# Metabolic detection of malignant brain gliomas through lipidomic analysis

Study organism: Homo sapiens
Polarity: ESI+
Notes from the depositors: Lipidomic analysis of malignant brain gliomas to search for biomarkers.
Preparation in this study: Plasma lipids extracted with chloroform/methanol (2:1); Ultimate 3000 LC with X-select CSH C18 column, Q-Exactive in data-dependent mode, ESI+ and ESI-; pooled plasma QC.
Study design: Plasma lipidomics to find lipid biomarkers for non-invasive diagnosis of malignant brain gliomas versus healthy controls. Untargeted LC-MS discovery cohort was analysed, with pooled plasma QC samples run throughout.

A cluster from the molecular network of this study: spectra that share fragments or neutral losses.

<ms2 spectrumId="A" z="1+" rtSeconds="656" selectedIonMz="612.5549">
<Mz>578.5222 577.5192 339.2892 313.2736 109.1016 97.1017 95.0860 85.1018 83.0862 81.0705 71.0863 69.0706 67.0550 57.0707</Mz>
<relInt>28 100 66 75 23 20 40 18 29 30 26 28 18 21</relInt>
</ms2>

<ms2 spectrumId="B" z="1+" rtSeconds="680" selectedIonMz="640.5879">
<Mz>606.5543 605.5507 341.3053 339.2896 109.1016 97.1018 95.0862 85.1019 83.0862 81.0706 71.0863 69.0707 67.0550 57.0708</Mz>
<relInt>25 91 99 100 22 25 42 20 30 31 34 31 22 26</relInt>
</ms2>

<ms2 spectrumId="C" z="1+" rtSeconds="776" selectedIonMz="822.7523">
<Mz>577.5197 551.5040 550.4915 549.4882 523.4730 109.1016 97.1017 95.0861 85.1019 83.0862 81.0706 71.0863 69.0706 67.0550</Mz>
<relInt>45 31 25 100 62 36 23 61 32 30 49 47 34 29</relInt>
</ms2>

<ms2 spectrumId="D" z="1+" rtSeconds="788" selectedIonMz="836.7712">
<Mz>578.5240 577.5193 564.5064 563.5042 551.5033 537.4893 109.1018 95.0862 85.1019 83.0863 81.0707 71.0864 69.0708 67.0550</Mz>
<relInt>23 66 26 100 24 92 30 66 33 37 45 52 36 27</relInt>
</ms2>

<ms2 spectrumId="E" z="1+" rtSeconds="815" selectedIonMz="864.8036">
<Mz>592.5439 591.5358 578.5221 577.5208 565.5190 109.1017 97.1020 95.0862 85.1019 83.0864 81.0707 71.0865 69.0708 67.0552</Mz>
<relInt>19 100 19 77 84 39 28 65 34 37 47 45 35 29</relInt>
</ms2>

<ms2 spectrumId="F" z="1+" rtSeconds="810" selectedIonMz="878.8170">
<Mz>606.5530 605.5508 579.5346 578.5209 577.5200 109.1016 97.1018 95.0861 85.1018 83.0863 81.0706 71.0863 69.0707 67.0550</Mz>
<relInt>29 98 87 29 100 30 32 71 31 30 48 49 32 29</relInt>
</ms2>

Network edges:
F - D: 42.0458 (+C3H6)
F - B: 238.2291 (+C16H30O)
F - C: 56.0647 (+C4H8)
F - A: 266.2621 (+C18H34O)
F - E: 14.0134 (+CH2)

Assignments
F: [M+NH4]+ of TG 52:1, C55H104O6 (rule-based lipid annotation).
D: Lipid: TG 49:1 (C52H98O6, [M+NH4]+).
B: diacylglycerol; DG 18:0_18:1; C39H74O5; [M+NH4]+.
C: triacylglycerol; TG 48:1; C51H96O6; [M+NH4]+.
A: Lipid: DG 16:0_18:1 (C37H70O5, [M+NH4]+).
E: triacylglycerol; TG 51:1; C54H102O6; [M+NH4]+.
